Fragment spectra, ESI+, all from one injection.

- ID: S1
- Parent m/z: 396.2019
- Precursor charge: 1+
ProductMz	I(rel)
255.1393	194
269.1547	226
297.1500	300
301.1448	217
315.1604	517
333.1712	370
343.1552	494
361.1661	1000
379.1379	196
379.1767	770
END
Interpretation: Ion C20H30NO7+, likely [M+NH4]+ of C20H26O7; structure open. Observed at 392 s.

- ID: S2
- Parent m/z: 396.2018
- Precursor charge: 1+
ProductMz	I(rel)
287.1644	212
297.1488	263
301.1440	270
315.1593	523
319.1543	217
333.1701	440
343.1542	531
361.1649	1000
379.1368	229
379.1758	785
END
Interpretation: Ion formula C20H30NO7+; adduct and structure open. Observed at 398 s.

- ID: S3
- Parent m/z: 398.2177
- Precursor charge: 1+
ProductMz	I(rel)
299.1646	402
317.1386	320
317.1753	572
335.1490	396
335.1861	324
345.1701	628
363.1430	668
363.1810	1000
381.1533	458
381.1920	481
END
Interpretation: Ion C20H32NO7+, likely [M+NH4]+ of C20H28O7; structure open. Observed at 404 s.

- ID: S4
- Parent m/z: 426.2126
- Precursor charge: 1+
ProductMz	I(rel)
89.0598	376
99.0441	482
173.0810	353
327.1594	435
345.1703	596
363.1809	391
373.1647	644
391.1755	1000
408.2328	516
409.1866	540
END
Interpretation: Ion formula C21H32NO8+; adduct and structure open. Observed at 377 s.

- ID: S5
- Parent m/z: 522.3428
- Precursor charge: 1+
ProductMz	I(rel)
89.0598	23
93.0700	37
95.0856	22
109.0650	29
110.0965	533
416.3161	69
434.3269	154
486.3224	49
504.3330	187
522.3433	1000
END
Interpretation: Ion formula C29H48NO7+; adduct and structure open. Observed at 414 s.

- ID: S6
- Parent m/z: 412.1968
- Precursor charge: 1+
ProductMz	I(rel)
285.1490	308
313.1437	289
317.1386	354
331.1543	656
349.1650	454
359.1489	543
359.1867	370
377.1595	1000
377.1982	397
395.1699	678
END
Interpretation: Ion C20H30NO8+, likely [M+NH4]+ of C20H26O8; structure open. Observed at 389 s.

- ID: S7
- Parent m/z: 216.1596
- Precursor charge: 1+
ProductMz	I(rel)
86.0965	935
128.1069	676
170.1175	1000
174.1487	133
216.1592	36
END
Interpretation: [M+H]+, C11H21NO3, CCCCN(CCC(=O)OCC)C(C)=O, Ethyl 3-(N-butylacetamido)propionate [level 2]. Observed at 420 s.

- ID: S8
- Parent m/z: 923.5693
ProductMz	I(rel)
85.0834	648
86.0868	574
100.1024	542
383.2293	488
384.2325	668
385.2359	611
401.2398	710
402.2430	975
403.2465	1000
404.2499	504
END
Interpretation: No confident match or formula. Observed at 411 s.

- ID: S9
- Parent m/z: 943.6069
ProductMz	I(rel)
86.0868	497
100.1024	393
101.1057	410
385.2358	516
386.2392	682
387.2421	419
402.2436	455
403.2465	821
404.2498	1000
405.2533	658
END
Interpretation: Not annotated. Observed at 396 s.

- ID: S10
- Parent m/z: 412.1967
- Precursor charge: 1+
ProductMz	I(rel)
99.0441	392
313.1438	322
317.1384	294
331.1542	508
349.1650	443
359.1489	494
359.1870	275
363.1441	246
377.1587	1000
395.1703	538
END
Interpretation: Ion C20H30NO8+, likely [M+NH4]+ of C20H26O8; structure open. Observed at 383 s.

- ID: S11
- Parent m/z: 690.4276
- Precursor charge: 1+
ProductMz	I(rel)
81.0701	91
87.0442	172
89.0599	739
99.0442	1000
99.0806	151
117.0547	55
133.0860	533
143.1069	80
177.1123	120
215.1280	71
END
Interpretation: Ion C31H64NO15+, likely [M+NH4]+ of C31H60O15; structure open. Observed at 419 s.
Chance of each structure for C31H60O15 [M+NH4]+: C#CCOCCOCCOCCOCCOCCOCCOCCOCCOCCOCCOCCOCCOCCOCCO (19%); C=CC(=O)OCCOCCOCCOCCOCCOCCOCCOCCOCCOCCOCCOCCOCCOCC (6%); none of these (75%)

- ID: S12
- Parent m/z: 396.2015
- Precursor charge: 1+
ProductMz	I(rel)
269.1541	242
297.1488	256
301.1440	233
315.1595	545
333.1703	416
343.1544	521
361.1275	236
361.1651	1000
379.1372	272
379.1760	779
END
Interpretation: Ion C20H30NO7+, likely [M+NH4]+ of C20H26O7; structure open. Observed at 386 s.

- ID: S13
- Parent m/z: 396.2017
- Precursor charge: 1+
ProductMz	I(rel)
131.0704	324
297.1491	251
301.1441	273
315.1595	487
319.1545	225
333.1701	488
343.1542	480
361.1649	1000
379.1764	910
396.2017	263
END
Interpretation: Ion C20H30NO7+, likely [M+NH4]+ of C20H26O7; structure open. Observed at 404 s.

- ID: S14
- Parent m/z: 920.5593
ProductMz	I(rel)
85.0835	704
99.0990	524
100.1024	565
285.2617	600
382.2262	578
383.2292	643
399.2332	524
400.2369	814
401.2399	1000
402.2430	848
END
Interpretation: No annotation. Observed at 412 s.

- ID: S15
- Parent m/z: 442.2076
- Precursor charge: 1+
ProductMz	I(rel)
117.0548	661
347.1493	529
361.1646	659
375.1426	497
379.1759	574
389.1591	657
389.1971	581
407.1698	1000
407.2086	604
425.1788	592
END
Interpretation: Ion C21H32NO9+, likely [M+NH4]+ of C21H28O9; structure open. Observed at 404 s.

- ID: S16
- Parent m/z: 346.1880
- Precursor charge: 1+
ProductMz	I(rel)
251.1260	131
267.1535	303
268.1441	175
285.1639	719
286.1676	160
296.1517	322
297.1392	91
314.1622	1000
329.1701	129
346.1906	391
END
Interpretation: Not annotated. Observed at 373 s.

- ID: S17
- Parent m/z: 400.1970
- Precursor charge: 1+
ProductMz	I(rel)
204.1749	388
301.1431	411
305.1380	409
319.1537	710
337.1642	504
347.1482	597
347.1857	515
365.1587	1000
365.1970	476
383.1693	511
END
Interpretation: Ion formula C19H30NO8+; adduct and structure open. Observed at 385 s.

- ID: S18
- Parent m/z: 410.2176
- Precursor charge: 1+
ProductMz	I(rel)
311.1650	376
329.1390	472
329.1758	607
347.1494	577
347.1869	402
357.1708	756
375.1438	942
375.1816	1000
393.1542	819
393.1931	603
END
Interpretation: Ion C21H32NO7+, likely [M+NH4]+ of C21H28O7; structure open. Observed at 389 s.

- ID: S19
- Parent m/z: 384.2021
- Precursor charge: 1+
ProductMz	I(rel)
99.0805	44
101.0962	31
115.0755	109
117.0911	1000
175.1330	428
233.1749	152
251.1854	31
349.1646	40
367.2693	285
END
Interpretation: Ion C19H30NO7+, likely [M+NH4]+ of C19H26O7; structure open. Observed at 385 s.

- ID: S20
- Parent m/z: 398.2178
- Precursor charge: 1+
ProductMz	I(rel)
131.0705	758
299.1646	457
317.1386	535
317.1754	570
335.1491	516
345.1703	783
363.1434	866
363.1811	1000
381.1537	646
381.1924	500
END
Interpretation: Ion C20H32NO7+, likely [M+NH4]+ of C20H28O7; structure open. Observed at 386 s.

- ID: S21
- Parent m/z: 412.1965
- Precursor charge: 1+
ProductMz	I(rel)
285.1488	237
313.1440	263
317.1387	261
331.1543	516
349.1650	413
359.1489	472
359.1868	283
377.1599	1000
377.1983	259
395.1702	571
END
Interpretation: Ion C20H30NO8+, likely [M+NH4]+ of C20H26O8; structure open. Observed at 376 s.

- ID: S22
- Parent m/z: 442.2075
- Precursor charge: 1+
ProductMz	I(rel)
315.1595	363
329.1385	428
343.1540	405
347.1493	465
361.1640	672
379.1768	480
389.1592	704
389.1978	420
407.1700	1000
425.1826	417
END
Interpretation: Ion C21H32NO9+, likely [M+NH4]+ of C21H28O9; structure open. Observed at 378 s.

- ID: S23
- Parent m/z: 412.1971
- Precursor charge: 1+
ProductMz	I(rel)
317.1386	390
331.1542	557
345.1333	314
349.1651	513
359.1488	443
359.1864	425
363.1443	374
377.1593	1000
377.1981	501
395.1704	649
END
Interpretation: Ion C20H30NO8+, likely [M+NH4]+ of C20H26O8; structure open. Observed at 407 s.

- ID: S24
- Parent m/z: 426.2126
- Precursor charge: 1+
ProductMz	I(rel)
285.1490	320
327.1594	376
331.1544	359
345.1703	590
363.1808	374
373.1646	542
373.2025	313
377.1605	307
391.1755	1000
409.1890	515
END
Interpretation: Ion C21H32NO8+, likely [M+NH4]+ of C21H28O8; structure open. Observed at 405 s.

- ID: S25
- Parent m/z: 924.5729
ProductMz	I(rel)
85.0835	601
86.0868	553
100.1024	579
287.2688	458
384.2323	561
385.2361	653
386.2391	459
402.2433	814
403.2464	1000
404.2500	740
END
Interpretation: Not annotated. Observed at 395 s.

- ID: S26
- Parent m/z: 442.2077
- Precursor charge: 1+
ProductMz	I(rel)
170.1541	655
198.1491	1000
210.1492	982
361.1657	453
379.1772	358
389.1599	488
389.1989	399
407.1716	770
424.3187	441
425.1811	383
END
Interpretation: Ion formula C21H32NO9+; adduct and structure open. Observed at 385 s.

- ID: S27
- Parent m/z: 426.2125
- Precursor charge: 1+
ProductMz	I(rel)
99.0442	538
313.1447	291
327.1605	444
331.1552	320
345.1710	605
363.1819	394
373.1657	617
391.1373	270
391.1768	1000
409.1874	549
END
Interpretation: Ion C21H32NO8+, likely [M+NH4]+ of C21H28O8; structure open. Observed at 386 s.

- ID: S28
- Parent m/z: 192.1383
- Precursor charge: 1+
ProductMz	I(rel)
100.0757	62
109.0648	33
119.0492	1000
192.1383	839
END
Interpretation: Ion formula C12H18NO+; adduct and structure open. Likely class: Benzene and substituted derivatives. Observed at 376 s.

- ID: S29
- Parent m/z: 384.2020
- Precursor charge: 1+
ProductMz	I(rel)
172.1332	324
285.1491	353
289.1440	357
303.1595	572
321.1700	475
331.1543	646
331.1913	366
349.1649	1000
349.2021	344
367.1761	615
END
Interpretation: Ion formula C19H30NO7+; adduct and structure open. Observed at 404 s.

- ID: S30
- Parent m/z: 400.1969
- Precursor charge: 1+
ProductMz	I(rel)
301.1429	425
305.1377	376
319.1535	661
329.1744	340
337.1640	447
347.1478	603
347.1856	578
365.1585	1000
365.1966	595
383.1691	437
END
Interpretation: Ion C19H30NO8+, likely [M+NH4]+ of C19H26O8; structure open. Observed at 377 s.

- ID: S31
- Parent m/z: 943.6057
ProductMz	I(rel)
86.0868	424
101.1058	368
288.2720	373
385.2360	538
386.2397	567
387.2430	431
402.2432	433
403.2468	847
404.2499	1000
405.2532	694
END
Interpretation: Unassigned. Observed at 416 s.

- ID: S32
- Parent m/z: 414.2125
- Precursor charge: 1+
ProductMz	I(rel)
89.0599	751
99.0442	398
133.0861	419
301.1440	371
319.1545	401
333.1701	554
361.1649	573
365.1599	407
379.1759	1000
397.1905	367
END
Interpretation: Ion C20H32NO8+, likely [M+NH4]+ of C20H28O8; structure open. Observed at 405 s.

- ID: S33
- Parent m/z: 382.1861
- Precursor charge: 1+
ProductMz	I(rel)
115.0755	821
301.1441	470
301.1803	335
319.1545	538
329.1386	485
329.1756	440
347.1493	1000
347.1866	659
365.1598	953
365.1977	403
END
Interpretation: Ion C19H28NO7+, likely [M+NH4]+ of C19H24O7; structure open. Observed at 388 s.

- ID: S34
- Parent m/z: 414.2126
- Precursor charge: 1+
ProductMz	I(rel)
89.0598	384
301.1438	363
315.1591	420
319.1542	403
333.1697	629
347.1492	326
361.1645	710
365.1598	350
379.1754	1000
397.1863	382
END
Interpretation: Ion C20H32NO8+, likely [M+NH4]+ of C20H28O8; structure open. Observed at 397 s.

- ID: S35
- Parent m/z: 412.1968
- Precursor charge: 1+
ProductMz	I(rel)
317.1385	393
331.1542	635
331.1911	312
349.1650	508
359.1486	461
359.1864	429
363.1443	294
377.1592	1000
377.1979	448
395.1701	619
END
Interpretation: Ion C20H30NO8+, likely [M+NH4]+ of C20H26O8; structure open. Observed at 399 s.

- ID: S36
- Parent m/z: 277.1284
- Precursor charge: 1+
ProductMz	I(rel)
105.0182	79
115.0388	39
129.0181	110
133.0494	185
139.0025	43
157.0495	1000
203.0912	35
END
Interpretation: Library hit: Triethyl citrate; C12H20O7; [M+H]+; CCOC(=O)CC(O)(CC(=O)OCC)C(=O)OCC. Observed at 417 s.

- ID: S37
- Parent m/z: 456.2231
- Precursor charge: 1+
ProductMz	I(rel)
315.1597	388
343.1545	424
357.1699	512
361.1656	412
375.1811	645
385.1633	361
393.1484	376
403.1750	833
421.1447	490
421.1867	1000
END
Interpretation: Ion formula C22H34NO9+; adduct and structure open. Observed at 379 s.

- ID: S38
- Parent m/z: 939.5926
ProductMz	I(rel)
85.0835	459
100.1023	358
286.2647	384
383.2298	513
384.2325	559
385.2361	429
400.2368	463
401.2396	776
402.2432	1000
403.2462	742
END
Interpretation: Not annotated. Observed at 414 s.

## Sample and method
Source given for the study: environmental samples
MS platform: Q Exactive
Study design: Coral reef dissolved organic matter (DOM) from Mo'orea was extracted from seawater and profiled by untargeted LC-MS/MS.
Method: Q Exactive LC-MS/MS, PPL extract
Material: seawater DOM (PPL extract)
Setting: coral reef, Mo'orea
Dataset: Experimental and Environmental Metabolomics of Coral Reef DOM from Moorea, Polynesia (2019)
